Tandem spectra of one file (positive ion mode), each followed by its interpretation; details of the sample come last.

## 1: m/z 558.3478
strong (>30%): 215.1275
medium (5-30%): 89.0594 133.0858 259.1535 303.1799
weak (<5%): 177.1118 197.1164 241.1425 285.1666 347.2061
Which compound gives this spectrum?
Ion C25H52NO12+, likely [M+NH4]+ of C25H48O12; structure open. (p = 0.99). RT 356 s.
Structure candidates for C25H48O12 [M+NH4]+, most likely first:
- O=C(O)CCCCCCCC(=O)OCCOCCOCCOCCOCCOCCOCCOCCO (in silico) (0.13)
- O=C(CCCCCCCC(=O)OCCOCCOCCOCCO)OCCOCCOCCOCCO (in silico) (0.09)
- not listed (0.78)
Peak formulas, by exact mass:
- m/z 303.1799 C15H27O6+
- m/z 259.1535 C13H23O5+
- m/z 215.1275 C11H19O4+
- m/z 133.0858 C6H13O3+
- m/z 89.0594 C4H9O2+

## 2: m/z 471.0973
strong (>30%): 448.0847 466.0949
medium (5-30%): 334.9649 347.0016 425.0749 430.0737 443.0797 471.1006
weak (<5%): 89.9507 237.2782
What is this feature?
Unknown. RT 510 s.

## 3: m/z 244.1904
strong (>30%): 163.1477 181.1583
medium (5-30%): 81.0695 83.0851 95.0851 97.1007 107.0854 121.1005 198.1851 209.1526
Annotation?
Composition C13H26NO3+; not identified further. (p = 1.00). RT 649 s.
Peak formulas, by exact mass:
- m/z 209.1526 C13H21O2+
- m/z 198.1851 C12H24NO+
- m/z 181.1583 C12H21O+
- m/z 163.1477 C12H19+
- m/z 121.1005 C9H13+
- m/z 107.0854 C8H11+
- m/z 97.1007 C7H13+
- m/z 95.0851 C7H11+
- m/z 83.0851 C6H11+
- m/z 81.0695 C6H9+

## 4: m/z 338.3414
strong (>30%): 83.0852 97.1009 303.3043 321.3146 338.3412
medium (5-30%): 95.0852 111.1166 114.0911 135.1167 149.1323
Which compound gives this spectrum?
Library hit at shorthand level: FA 22:1 amide | C22H43NO | [M+H]+. Belongs to fatty acid amide. RT 691 s.
Peak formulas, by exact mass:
- m/z 338.3412 C22H44NO+ precursor
- m/z 321.3146 C22H41O+
- m/z 303.3043 C22H39+
- m/z 149.1323 C11H17+
- m/z 135.1167 C10H15+
- m/z 114.0911 C6H12NO+
- m/z 111.1166 C8H15+
- m/z 97.1009 C7H13+
- m/z 95.0852 C7H11+
- m/z 83.0852 C6H11+

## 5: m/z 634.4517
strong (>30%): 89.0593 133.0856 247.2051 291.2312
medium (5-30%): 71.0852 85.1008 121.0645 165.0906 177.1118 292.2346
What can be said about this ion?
Nonoxynol-9, C33H60O10, [M+NH4]+, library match (level 2). SMILES CCCCCCCCCc1ccc(OCCOCCOCCOCCOCCOCCOCCOCCOCCO)cc1. Compound class: Benzenoids > Phenol ethers. RT 593 s.
Peak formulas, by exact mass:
- m/z 291.2312 C19H31O2+ (*CCOCCOc1ccc(CCCCCCCCC)cc1)
- m/z 247.2051 C17H27O+ (*CCOc1ccc(CCCCCCCCC)cc1)
- m/z 177.1118 C8H17O4+ (*CCOCCOCCOCCO)
- m/z 165.0906 C10H13O2+
- m/z 133.0856 C6H13O3+ (*CCOCCOCCO)
- m/z 121.0645 C8H9O+
- m/z 89.0593 C4H9O2+ (*CCOCCO)
- m/z 85.1008 C6H13+ (*CCCCCC)
- m/z 71.0852 C5H11+ (*CCCCC)

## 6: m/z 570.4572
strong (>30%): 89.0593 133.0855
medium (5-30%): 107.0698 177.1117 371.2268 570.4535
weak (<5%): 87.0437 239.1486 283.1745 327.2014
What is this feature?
Ion C29H64NO9+, likely [M+NH4]+ of C29H60O9; structure open. Class: Organooxygen compounds. (p = 0.95). RT 621 s.
Structure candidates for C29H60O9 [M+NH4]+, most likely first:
- CCCCCCCCCCCC(C)OCCOCCOCCOCCOCCOCCOCCOCCO (0.26)
- CCCCCCCCCCCCCOCCOCCOCCOCCOCCOCCOCCOCCO (0.14)
- CCCCCCCCCCC(CC)OCCOCCOCCOCCOCCOCCOCCOCCO (in silico) (0.04)
- CCCCCCC(CCCCCC)OCCOCCOCCOCCOCCOCCOCCOCCO (in silico) (0.03)
- not listed (0.53)
Peak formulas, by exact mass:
- m/z 570.4535 C29H64NO9+ precursor
- m/z 371.2268 C16H35O9+
- m/z 327.2014 C14H31O8+
- m/z 283.1745 C12H27O7+
- m/z 177.1117 C8H17O4+
- m/z 133.0855 C6H13O3+
- m/z 107.0698 C4H11O3+
- m/z 89.0593 C4H9O2+

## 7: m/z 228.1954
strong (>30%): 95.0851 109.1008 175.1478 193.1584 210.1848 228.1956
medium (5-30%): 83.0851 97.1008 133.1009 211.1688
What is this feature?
Composition C13H26NO2+; not identified further. Class: Fatty Acyls. (p = 1.00). RT 648 s.
Peak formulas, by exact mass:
- m/z 228.1956 C13H26NO2+ precursor
- m/z 211.1688 C13H23O2+
- m/z 210.1848 C13H24NO+
- m/z 193.1584 C13H21O+
- m/z 175.1478 C13H19+
- m/z 133.1009 C10H13+
- m/z 109.1008 C8H13+
- m/z 97.1008 C7H13+
- m/z 95.0851 C7H11+
- m/z 83.0851 C6H11+

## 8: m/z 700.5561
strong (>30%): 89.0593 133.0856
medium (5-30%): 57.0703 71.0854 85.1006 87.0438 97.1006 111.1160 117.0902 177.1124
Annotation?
Ion C36H78NO11+, likely [M+NH4]+ of C36H74O11; structure open. Class: Organooxygen compounds. (p = 0.94). RT 667 s.
Structure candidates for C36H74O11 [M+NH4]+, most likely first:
- CCCCCCCCCCCCCCCCOCCOCCOCCOCCOCCOCCOCCOCCOCCOCCO (0.51)
- not listed (0.49)
Peak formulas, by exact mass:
- m/z 177.1124 C8H17O4+
- m/z 133.0856 C6H13O3+
- m/z 117.0902 C6H13O2+
- m/z 111.1160 C8H15+
- m/z 97.1006 C7H13+
- m/z 89.0593 C4H9O2+
- m/z 87.0438 C4H7O2+
- m/z 85.1006 C6H13+
- m/z 71.0854 C5H11+
- m/z 57.0703 C4H9+

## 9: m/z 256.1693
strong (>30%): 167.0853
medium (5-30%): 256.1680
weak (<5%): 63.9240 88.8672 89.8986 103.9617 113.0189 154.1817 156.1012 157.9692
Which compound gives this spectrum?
Composition C17H22NO+; not identified further. Class: Benzene and substituted derivatives. (p = 0.99). RT 360 s.
Peak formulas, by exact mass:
- m/z 256.1680 C17H22NO+ precursor
- m/z 167.0853 C13H11+

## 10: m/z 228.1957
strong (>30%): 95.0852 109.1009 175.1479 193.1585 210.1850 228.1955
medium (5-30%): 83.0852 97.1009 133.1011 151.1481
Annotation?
Composition C13H26NO2+; not identified further. Class: Fatty Acyls. (p = 1.00). RT 429 s.
Peak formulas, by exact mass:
- m/z 228.1955 C13H26NO2+ precursor
- m/z 210.1850 C13H24NO+
- m/z 193.1585 C13H21O+
- m/z 175.1479 C13H19+
- m/z 151.1481 C11H19+
- m/z 133.1011 C10H13+
- m/z 109.1009 C8H13+
- m/z 97.1009 C7H13+
- m/z 95.0852 C7H11+
- m/z 83.0852 C6H11+

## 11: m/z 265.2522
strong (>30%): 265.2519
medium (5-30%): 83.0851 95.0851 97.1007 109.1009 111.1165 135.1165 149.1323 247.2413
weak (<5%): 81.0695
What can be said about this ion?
Composition C18H33O+; not identified further. Class: Fatty Acyls. (p = 1.00). RT 635 s.
Peak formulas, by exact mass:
- m/z 265.2519 C18H33O+ precursor
- m/z 247.2413 C18H31+
- m/z 149.1323 C11H17+
- m/z 135.1165 C10H15+
- m/z 111.1165 C8H15+
- m/z 109.1009 C8H13+
- m/z 97.1007 C7H13+
- m/z 95.0851 C7H11+
- m/z 83.0851 C6H11+
- m/z 81.0695 C6H9+

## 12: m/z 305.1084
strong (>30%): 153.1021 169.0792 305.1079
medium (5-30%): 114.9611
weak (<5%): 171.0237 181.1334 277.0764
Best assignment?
Best structure, with high confidence: diazinon, CCOP(=S)(OCC)Oc1cc(C)nc(C(C)C)n1 (C12H21N2O3PS, [M+H]+). Class: Carboxylic acids and derivatives. (p = 0.93). RT 560 s.
Structure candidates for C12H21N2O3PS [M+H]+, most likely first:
- diazinon, CCOP(=S)(OCC)Oc1cc(C)nc(C(C)C)n1 (0.93)
- not listed (0.07)
Peak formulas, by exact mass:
- m/z 305.1079 C12H22N2O3PS+ precursor
- m/z 169.0792 C8H13N2S+
- m/z 114.9611 H4O3PS+

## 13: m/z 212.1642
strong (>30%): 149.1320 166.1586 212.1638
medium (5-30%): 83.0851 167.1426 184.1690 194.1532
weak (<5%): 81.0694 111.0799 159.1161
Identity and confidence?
Composition C12H22NO2+; not identified further. (p = 1.00). RT 345 s.
Peak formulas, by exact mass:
- m/z 212.1638 C12H22NO2+ precursor
- m/z 194.1532 C12H20NO+
- m/z 184.1690 C11H22NO+
- m/z 167.1426 C11H19O+
- m/z 166.1586 C11H20N+
- m/z 159.1161 C12H15+
- m/z 149.1320 C11H17+
- m/z 111.0799 C7H11O+
- m/z 83.0851 C6H11+
- m/z 81.0694 C6H9+

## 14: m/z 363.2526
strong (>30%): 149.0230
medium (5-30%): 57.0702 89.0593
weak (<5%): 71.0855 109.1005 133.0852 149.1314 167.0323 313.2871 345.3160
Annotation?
Ion C22H35O4+, likely [M+H]+ of C22H34O4; structure open. Class: Benzene and substituted derivatives. (p = 0.94). RT 657 s.
Structure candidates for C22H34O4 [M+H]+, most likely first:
- Diisoheptyl phthalate, CC(C)CCCCOC(=O)c1ccccc1C(=O)OCCCCC(C)C (0.20)
- Diheptyl phthalate, CCCCCCCOC(=O)c1ccccc1C(=O)OCCCCCCC (0.20)
- bis(2,4-dimethylpentan-3-yl) benzene-1,2-dicarboxylate, CC(C)C(OC(=O)c1ccccc1C(=O)OC(C(C)C)C(C)C)C(C)C (0.05)
- not listed (0.55)
Peak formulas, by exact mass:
- m/z 149.1314 C11H17+
- m/z 149.0230 C8H5O3+
- m/z 57.0702 C4H9+

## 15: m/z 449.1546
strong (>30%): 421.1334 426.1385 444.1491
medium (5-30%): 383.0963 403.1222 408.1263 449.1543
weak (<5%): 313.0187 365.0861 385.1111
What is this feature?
Unassigned. RT 541 s.

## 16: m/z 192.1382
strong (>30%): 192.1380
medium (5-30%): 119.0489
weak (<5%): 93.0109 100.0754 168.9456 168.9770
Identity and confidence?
Composition C12H18NO+; not identified further. Class: Benzene and substituted derivatives. (p = 1.00). RT 415 s.
Peak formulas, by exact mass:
- m/z 192.1380 C12H18NO+ precursor
- m/z 119.0489 C8H7O+
- m/z 100.0754 C5H10NO+

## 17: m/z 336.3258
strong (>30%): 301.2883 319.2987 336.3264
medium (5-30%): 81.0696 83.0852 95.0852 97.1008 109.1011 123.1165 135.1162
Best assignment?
Composition C22H42NO+; not identified further. (p = 0.98). RT 666 s.
Peak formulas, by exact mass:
- m/z 336.3264 C22H42NO+ precursor
- m/z 319.2987 C22H39O+
- m/z 301.2883 C22H37+
- m/z 135.1162 C10H15+
- m/z 123.1165 C9H15+
- m/z 109.1011 C8H13+
- m/z 97.1008 C7H13+
- m/z 95.0852 C7H11+
- m/z 83.0852 C6H11+
- m/z 81.0696 C6H9+

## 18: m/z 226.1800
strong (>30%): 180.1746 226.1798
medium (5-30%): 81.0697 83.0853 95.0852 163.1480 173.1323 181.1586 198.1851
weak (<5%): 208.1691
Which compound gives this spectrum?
Composition C13H24NO2+; not identified further. (p = 1.00). RT 386 s.
Peak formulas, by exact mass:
- m/z 226.1798 C13H24NO2+ precursor
- m/z 208.1691 C13H22NO+
- m/z 198.1851 C12H24NO+
- m/z 181.1586 C12H21O+
- m/z 180.1746 C12H22N+
- m/z 173.1323 C13H17+
- m/z 163.1480 C12H19+
- m/z 95.0852 C7H11+
- m/z 83.0853 C6H11+
- m/z 81.0697 C6H9+

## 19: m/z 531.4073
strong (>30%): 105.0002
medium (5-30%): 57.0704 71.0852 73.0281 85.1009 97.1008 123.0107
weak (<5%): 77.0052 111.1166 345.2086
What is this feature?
[M+H]+ of C30H58O5S; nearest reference CCCCCCCCCCCCOC(=O)CCSCCC(=O)OCCCCCCC(O)CCCCC, or a close isomer. Chain, branch and double-bond positions are not determined. (Carboxylic acids and derivatives). RT 739 s.
Peak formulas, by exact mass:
- m/z 345.2086 C18H33O4S+
- m/z 123.0107 C3H7O3S+
- m/z 111.1166 C8H15+
- m/z 105.0002 C3H5O2S+
- m/z 97.1008 C7H13+
- m/z 85.1009 C6H13+
- m/z 77.0052 C2H5OS+
- m/z 73.0281 C3H5O2+
- m/z 71.0852 C5H11+

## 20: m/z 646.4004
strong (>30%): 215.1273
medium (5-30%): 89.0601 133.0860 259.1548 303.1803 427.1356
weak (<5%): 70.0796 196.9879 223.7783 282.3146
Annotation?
Ion C29H60NO14+, likely [M+NH4]+ of C29H56O14; structure open. (p = 0.95). RT 367 s.
Structure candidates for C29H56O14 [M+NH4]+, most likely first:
- O=C(O)CCCCCCCC(=O)OCCOCCOCCOCCOCCOCCOCCOCCOCCOCCO (in silico) (0.16)
- not listed (0.84)
Peak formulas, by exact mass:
- m/z 303.1803 C15H27O6+
- m/z 282.3146 C19H40N+
- m/z 215.1273 C11H19O4+
- m/z 133.0860 C6H13O3+
- m/z 89.0601 C4H9O2+

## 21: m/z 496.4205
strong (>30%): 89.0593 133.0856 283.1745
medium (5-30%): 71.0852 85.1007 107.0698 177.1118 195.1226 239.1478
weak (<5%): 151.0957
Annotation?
Ion C26H58NO7+, likely [M+NH4]+ of C26H54O7; structure open. Class: Organooxygen compounds. (p = 0.90). RT 643 s.
Structure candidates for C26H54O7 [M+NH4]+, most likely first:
- 3,6,9,12,15,18-Hexaoxadotriacontan-1-ol, CCCCCCCCCCCCCCOCCOCCOCCOCCOCCOCCO (0.30)
- CCCCCCCCCCCCC(C)OCCOCCOCCOCCOCCOCCO (in silico) (0.07)
- not listed (0.63)
Peak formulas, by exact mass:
- m/z 283.1745 C12H27O7+
- m/z 239.1478 C10H23O6+
- m/z 195.1226 C8H19O5+
- m/z 151.0957 C6H15O4+
- m/z 107.0698 C4H11O3+
- m/z 85.1007 C6H13+
- m/z 71.0852 C5H11+

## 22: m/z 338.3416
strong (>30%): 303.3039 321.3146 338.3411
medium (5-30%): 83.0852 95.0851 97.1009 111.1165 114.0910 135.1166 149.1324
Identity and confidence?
[M+H]+ of FA 22:1 amide, C22H43NO; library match, given at the level the spectrum supports. Compound class: fatty acid amide. RT 714 s.
Peak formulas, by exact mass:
- m/z 338.3411 C22H44NO+ precursor
- m/z 321.3146 C22H41O+
- m/z 303.3039 C22H39+
- m/z 149.1324 C11H17+
- m/z 135.1166 C10H15+
- m/z 114.0910 C6H12NO+
- m/z 111.1165 C8H15+
- m/z 97.1009 C7H13+
- m/z 95.0851 C7H11+
- m/z 83.0852 C6H11+

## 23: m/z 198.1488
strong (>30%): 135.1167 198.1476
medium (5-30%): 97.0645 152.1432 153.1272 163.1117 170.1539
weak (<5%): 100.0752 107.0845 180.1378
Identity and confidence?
Composition C11H20NO2+; not identified further. (p = 1.00). RT 303 s.
Peak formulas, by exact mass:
- m/z 198.1476 C11H20NO2+ precursor
- m/z 180.1378 C11H18NO+
- m/z 170.1539 C10H20NO+
- m/z 163.1117 C11H15O+
- m/z 153.1272 C10H17O+
- m/z 152.1432 C10H18N+
- m/z 135.1167 C10H15+
- m/z 107.0845 C8H11+
- m/z 100.0752 C5H10NO+
- m/z 97.0645 C6H9O+

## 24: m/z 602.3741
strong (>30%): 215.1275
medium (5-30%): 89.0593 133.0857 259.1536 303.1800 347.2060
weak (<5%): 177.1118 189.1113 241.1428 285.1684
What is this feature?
Ion C27H56NO13+, likely [M+NH4]+ of C27H52O13; structure open. (p = 0.97). RT 361 s.
Structure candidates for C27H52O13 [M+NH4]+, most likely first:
- O=C(O)CCCCCCCC(=O)OCCOCCOCCOCCOCCOCCOCCOCCOCCO (in silico) (0.15)
- O=C(CCCCCCCC(=O)OCCOCCOCCOCCOCCO)OCCOCCOCCOCCO (in silico) (0.07)
- not listed (0.78)
Peak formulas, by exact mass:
- m/z 303.1800 C15H27O6+
- m/z 259.1536 C13H23O5+
- m/z 215.1275 C11H19O4+
- m/z 133.0857 C6H13O3+
- m/z 89.0593 C4H9O2+

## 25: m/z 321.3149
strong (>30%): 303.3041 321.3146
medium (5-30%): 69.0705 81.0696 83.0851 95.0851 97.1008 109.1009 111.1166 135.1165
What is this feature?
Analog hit: FA 18:1 | [M+H-H2O]+ | delta +56.0626 | +C4H8. Ion formula C22H41O+. Likely change: C4H8 more (longer chain). The scaffold is a hypothesis. RT 693 s.
Peak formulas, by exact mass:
- m/z 321.3146 C22H41O+ precursor
- m/z 303.3041 C22H39+
- m/z 135.1165 C10H15+
- m/z 111.1166 C8H15+
- m/z 109.1009 C8H13+
- m/z 97.1008 C7H13+
- m/z 95.0851 C7H11+
- m/z 83.0851 C6H11+
- m/z 81.0696 C6H9+
- m/z 69.0705 C5H9+

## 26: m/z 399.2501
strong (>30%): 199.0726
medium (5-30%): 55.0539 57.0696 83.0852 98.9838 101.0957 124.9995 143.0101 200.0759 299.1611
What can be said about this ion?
Putatively Tri(butoxyethyl)phosphate (C18H39O7P, [M+H]+): C(C)CCOCCOP(=O)(OCCOCCCC)OCCOCCCC. Belongs to Organic acids and derivatives > Organic phosphoric acids and derivatives. RT 575 s.
Peak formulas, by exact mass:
- m/z 299.1611 C12H28O6P+
- m/z 199.0726 C6H16O5P+
- m/z 143.0101 C2H8O5P+
- m/z 124.9995 C2H6O4P+
- m/z 101.0957 C6H13O+
- m/z 98.9838 H4O4P+
- m/z 83.0852 C6H11+
- m/z 57.0696 C4H9+

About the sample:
Acquired on: LTQ Orbitrap Elite
Run type: blank
Title: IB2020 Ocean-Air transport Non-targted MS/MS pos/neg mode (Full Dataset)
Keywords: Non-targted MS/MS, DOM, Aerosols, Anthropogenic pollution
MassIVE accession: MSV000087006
